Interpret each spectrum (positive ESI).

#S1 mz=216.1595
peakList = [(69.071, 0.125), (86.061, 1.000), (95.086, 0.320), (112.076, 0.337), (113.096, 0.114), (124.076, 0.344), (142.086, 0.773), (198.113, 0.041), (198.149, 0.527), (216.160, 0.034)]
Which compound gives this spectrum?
Likely formula C11H21NO3 ([M+H]+, ion C11H22NO3+). RT = 294 s.
Peaks:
  216.160 = C11H22NO3+ (precursor)
  198.149 = C11H20NO2+ loss of H2O
  142.086 = C7H12NO2+ loss of C4H10O
  113.096 = C7H13O+ loss of C4H9NO2
  112.076 = C6H10NO+ loss of C5H12O2
  95.086 = C7H11+ loss of C4H11NO3
  86.061 = C4H8NO+ loss of C7H14O2
  69.071 = C5H9+ loss of C6H13NO3

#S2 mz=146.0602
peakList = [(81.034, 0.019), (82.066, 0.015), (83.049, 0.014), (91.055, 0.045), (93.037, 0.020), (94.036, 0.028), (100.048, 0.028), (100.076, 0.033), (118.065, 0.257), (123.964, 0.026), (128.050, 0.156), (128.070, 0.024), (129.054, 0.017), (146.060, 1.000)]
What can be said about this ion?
The ion is C9H8NO+. Possibly formed in the source. RT = 319 s.
Peaks:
  146.060 = C9H8NO+ (precursor)
  128.050 = C9H6N+ loss of H2O
  118.065 = C8H8N+ loss of CO
  91.055 = C7H7+ loss of C2HNO
  81.034 = C5H5O+ loss of C4H3N

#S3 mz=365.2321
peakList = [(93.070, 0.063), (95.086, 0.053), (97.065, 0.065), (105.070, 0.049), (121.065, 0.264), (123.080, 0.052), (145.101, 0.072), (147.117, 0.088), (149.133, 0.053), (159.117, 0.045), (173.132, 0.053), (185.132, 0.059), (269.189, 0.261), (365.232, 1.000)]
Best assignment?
Likely formula C21H32O5 ([M+H]+, ion C21H33O5+). Class: Steroids and steroid derivatives. RT = 339 s.
Chance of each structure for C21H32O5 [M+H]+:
  20alpha-Dihydrocortisol, CC12CCC(=O)C=C1CCC1C2C(O)CC2(C)C1CCC2(O)C(O)CO: 0.46
  CC12C(=CC(=O)CC1O)CCC1C2CCC2(C)C1CCC2(O)C(O)CO: 0.08
  none of these: 0.46
Peaks:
  365.232 = C21H33O5+ (precursor)
  185.132 = C14H17+ loss of C7H16O5
  173.132 = C13H17+ loss of C8H16O5
  159.117 = C12H15+
  149.133 = C11H17+
  147.117 = C11H15+
  145.101 = C11H13+
  123.080 = C8H11O+
  121.065 = C8H9O+
  105.070 = C8H9+
  97.065 = C6H9O+
  95.086 = C7H11+
  93.070 = C7H9+

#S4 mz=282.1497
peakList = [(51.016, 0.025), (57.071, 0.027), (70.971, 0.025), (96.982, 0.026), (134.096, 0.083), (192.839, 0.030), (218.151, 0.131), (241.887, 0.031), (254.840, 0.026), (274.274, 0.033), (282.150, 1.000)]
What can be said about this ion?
Likely formula C13H25NO2S ([M+Na]+, ion C13H25NNaO2S+). This ion alone may not settle the call. RT = 407 s.
Peaks:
  282.150 = C13H25NNaO2S+ (precursor)
  218.151 = C12H21NNaO+ loss of CH4OS
  134.096 = C9H12N+ loss of C4H13NaO2S
  57.071 = C4H9+

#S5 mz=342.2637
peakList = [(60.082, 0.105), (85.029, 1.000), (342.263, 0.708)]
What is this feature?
The ion is C19H36NO4+. Class: Fatty Acyls. RT = 410 s.
Peaks:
  342.263 = C19H36NO4+ (precursor)
  85.029 = C4H5O2+
  60.082 = C3H10N+

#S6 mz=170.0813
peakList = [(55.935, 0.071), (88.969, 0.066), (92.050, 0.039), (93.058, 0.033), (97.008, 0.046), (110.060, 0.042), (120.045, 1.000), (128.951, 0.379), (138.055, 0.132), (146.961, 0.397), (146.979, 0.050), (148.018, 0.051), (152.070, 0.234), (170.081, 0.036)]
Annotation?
Likely formula C8H11NO3 ([M+H]+, ion C8H12NO3+). RT = 307 s.
Peaks:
  170.081 = C8H12NO3+ (precursor)
  152.070 = C8H10NO2+ loss of H2O
  138.055 = C7H8NO2+ loss of CH4O
  120.045 = C7H6NO+ loss of CH6O2
  110.060 = C6H8NO+ loss of C2H4O2

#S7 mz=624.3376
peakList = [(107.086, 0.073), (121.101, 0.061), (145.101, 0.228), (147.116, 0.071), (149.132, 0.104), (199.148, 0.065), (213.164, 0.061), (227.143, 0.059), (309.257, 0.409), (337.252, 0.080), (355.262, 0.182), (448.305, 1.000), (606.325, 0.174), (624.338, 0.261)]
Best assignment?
The ion is C32H50NO11+. Class: Steroids and steroid derivatives. RT = 361 s.
Peaks:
  624.338 = C32H50NO11+ (precursor)
  213.164 = C16H21+
  199.148 = C15H19+
  149.132 = C11H17+
  147.116 = C11H15+
  145.101 = C11H13+
  121.101 = C9H13+
  107.086 = C8H11+

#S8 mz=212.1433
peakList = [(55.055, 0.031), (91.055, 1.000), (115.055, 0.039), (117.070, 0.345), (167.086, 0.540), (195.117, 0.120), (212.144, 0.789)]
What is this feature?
The ion is C15H18N+. Class: Benzene and substituted derivatives. RT = 332 s.
Peaks:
  212.144 = C15H18N+ (precursor)
  195.117 = C15H15+ loss of NH3
  167.086 = C13H11+ loss of C2H7N
  117.070 = C9H9+ loss of C6H9N
  91.055 = C7H7+ loss of C8H11N

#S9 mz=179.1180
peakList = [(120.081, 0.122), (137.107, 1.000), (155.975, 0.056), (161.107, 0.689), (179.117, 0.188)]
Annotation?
The ion is C10H15N2O+. Class: Benzene and substituted derivatives. RT = 295 s.
Peaks:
  179.117 = C10H15N2O+ (precursor)
  161.107 = C10H13N2+ loss of H2O
  137.107 = C8H13N2+ loss of C2H2O
  120.081 = C8H10N+ loss of C2H5NO

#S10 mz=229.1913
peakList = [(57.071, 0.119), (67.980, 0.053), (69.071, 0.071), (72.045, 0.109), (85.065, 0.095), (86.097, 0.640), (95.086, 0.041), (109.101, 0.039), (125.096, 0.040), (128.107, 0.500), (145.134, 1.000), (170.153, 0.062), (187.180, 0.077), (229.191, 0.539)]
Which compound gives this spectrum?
Likely formula C12H24N2O2 ([M+H]+, ion C12H25N2O2+). Class: Carboximidic acids and derivatives. RT = 323 s.
Chance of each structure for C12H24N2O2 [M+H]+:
  CCCCC(=O)NCCCCCNC(C)=O (in silico): 0.16
  CC(=O)NCCCCCNC(=O)CC(C)C (in silico): 0.07
  none of these: 0.77
Peaks:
  229.191 = C12H25N2O2+ (precursor)
  187.180 = C10H23N2O+ loss of C2H2O
  145.134 = C7H17N2O+ loss of C5H8O
  128.107 = C7H14NO+ loss of C5H11NO
  95.086 = C7H11+ loss of C5H14N2O2
  86.097 = C5H12N+ loss of C7H13NO2
  85.065 = C5H9O+ loss of C7H16N2O
  72.045 = C3H6NO+ loss of C9H19NO
  69.071 = C5H9+ loss of C7H16N2O2
  57.071 = C4H9+ loss of C8H16N2O2

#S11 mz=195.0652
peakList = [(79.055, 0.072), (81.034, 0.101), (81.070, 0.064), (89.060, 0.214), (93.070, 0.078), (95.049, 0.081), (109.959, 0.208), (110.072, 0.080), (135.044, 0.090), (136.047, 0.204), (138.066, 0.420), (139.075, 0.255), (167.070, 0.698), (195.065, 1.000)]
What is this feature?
The ion is C10H11O4+. RT = 401 s.
Peaks:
  195.065 = C10H11O4+ (precursor)
  167.070 = C9H11O3+ loss of CO
  139.075 = C8H11O2+ loss of C2O2
  135.044 = C8H7O2+ loss of C2H4O2
  95.049 = C6H7O+ loss of C4H4O3
  93.070 = C7H9+ loss of C3H2O4
  81.070 = C6H9+ loss of C4H2O4
  81.034 = C5H5O+ loss of C5H6O3
  79.055 = C6H7+ loss of C4H4O4

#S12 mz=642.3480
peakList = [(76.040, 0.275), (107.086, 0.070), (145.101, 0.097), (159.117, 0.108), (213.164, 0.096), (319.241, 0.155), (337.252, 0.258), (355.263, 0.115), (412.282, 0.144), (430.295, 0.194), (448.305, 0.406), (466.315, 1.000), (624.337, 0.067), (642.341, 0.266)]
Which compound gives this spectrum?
Likely formula C32H51NO12 ([M+H]+, ion C32H52NO12+). Class: Steroids and steroid derivatives. RT = 351 s.
Chance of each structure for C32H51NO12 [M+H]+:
  CC(CCC(=O)NCC(=O)O)C1CCC2C3C(O)CC4CC(OC5OC(C(=O)O)C(O)C(O)C5O)CCC4(C)C3CC(O)C12C: 0.07
  CC(CCC(=O)NCC(=O)O)C1CCC2C3CCC4CC(OC5OC(C(=O)O)C(O)C(O)C5O)CC(O)C4(C)C3CC(O)C12C: 0.06
  CC(CCC(=O)NCC(=O)O)C1CCC2C3C(OC4OC(C(=O)O)C(O)C(O)C4O)C(O)C4CC(O)CCC4(C)C3CCC12C (in silico): 0.04
  CC(CCC(=O)NCC(=O)O)C1CCC2C3C(O)C(OC4OC(C(=O)O)C(O)C(O)C4O)C4CC(O)CCC4(C)C3CCC12C (in silico): 0.04
  none of these: 0.79
Peaks:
  355.263 = C24H35O2+
  213.164 = C16H21+
  159.117 = C12H15+
  145.101 = C11H13+
  107.086 = C8H11+
  76.040 = C2H6NO2+

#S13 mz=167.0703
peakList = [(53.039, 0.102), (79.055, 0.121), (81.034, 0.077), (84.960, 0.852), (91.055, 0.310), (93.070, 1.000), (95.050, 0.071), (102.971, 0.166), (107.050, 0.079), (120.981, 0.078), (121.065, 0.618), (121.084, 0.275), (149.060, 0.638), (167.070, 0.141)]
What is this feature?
The ion is C9H11O3+. Possibly formed in the source. RT = 346 s.
Peaks:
  167.070 = C9H11O3+ (precursor)
  149.060 = C9H9O2+ loss of H2O
  121.065 = C8H9O+ loss of CH2O2
  107.050 = C7H7O+ loss of C2H4O2
  95.050 = C6H7O+ loss of C3H4O2
  93.070 = C7H9+ loss of C2H2O3
  91.055 = C7H7+ loss of C2H4O3
  81.034 = C5H5O+ loss of C4H6O2
  79.055 = C6H7+ loss of C3H4O3
  53.039 = C4H5+ loss of C5H6O3

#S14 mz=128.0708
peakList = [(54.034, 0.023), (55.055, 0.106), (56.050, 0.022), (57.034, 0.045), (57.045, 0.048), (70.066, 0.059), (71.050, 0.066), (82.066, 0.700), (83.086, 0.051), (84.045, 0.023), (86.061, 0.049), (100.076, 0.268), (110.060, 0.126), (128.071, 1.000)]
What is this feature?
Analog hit: 4-Hydroxy-2,5-Dimethylfuran-3(2h)-One | CC1=C(O)C(=O)C(C)O1 | [M+H]+ | delta -0.9840 | +HN -O. That gives C6H9NO2 ([M+H]+). The link is tentative. RT = 369 s.
Peaks:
  128.071 = C6H10NO2+ (precursor)
  110.060 = C6H8NO+ loss of H2O
  100.076 = C5H10NO+ loss of CO
  86.061 = C4H8NO+ loss of C2H2O
  84.045 = C4H6NO+ loss of C2H4O
  82.066 = C5H8N+ loss of CH2O2
  71.050 = C4H7O+ loss of C2H3NO
  70.066 = C4H8N+ loss of C2H2O2
  57.034 = C3H5O+ loss of C3H5NO
  56.050 = C3H6N+ loss of C3H4O2
  55.055 = C4H7+ loss of C2H3NO2
  54.034 = C3H4N+ loss of C3H6O2

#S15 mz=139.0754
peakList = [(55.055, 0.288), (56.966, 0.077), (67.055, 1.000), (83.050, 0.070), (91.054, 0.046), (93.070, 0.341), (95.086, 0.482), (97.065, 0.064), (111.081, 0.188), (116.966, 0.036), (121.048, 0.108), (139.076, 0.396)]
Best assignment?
The ion is C8H11O2+. RT = 310 s.
Peaks:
  139.076 = C8H11O2+ (precursor)
  111.081 = C7H11O+ loss of CO
  97.065 = C6H9O+ loss of C2H2O
  95.086 = C7H11+ loss of CO2
  93.070 = C7H9+ loss of CH2O2
  91.054 = C7H7+ loss of CH4O2
  83.050 = C5H7O+ loss of C3H4O
  67.055 = C5H7+ loss of C3H4O2
  55.055 = C4H7+ loss of C4H4O2

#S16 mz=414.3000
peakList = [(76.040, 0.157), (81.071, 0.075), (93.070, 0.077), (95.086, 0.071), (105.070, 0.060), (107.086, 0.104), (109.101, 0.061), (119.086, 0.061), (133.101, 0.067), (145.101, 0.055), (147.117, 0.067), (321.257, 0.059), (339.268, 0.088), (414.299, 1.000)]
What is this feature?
The ion is C26H40NO3+. Class: Steroids and steroid derivatives. RT = 395 s.
Peaks:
  414.299 = C26H40NO3+ (precursor)
  147.117 = C11H15+
  145.101 = C11H13+
  133.101 = C10H13+
  119.086 = C9H11+
  109.101 = C8H13+
  107.086 = C8H11+
  105.070 = C8H9+
  95.086 = C7H11+
  93.070 = C7H9+
  81.071 = C6H9+
  76.040 = C2H6NO2+

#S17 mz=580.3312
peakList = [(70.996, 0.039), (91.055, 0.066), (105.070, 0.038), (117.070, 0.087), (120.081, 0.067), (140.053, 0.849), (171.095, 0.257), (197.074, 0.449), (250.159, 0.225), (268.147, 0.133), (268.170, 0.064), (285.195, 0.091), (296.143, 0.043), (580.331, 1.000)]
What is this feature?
The ion is C32H46N5O3S+. RT = 389 s.
Peaks:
  580.331 = C32H46N5O3S+ (precursor)
  296.143 = C14H22N3O2S+
  285.195 = C16H23N5+•
  268.147 = C18H20O2+•
  250.159 = C10H24N3O2S+
  197.074 = C9H13N2OS+
  171.095 = C8H15N2S+
  140.053 = C7H10NS+
  120.081 = C8H10N+
  117.070 = C9H9+
  105.070 = C8H9+
  91.055 = C7H7+
  70.996 = C3H3S+

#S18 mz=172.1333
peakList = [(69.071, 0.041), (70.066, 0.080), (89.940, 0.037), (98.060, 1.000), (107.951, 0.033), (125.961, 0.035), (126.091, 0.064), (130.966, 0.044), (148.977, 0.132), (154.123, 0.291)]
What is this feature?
Likely formula C9H17NO2 ([M+H]+, ion C9H18NO2+). RT = 301 s.
Peaks:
  154.123 = C9H16NO+ loss of H2O
  126.091 = C7H12NO+ loss of C2H6O
  98.060 = C5H8NO+ loss of C4H10O
  70.066 = C4H8N+ loss of C5H10O2
  69.071 = C5H9+ loss of C4H9NO2

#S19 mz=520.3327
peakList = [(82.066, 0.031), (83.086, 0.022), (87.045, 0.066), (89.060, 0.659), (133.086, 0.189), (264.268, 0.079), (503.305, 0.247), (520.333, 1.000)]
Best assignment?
Best structure, with high confidence: undecaethylene glycol, OCCOCCOCCOCCOCCOCCOCCOCCOCCOCCOCCO (C22H46O12, [M+NH4]+). Class: Organooxygen compounds. RT = 305 s.
Chance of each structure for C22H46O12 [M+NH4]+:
  undecaethylene glycol, OCCOCCOCCOCCOCCOCCOCCOCCOCCOCCOCCO: 0.92
  none of these: 0.08
Peaks:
  520.333 = C22H50NO12+ (precursor)
  133.086 = C6H13O3+ (piece *CCOCCOCCO)
  89.060 = C4H9O2+ (piece *CCOCCO)
  87.045 = C4H7O2+

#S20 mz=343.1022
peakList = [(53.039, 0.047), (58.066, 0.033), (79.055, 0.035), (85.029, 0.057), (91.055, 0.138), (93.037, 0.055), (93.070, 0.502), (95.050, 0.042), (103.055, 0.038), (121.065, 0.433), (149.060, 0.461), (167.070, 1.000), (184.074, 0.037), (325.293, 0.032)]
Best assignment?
The ion is C15H19O9+. RT = 347 s.
Peaks:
  167.070 = C9H11O3+ loss of C6H8O6
  149.060 = C9H9O2+ loss of C6H10O7
  121.065 = C8H9O+
  95.050 = C6H7O+
  93.070 = C7H9+
  91.055 = C7H7+
  85.029 = C4H5O2+
  53.039 = C4H5+

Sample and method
Organism or sample type: Homo sapiens
Study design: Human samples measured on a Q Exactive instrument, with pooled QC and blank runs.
Method: Q Exactive
Project: data grenoble-08-06-2020-blabla
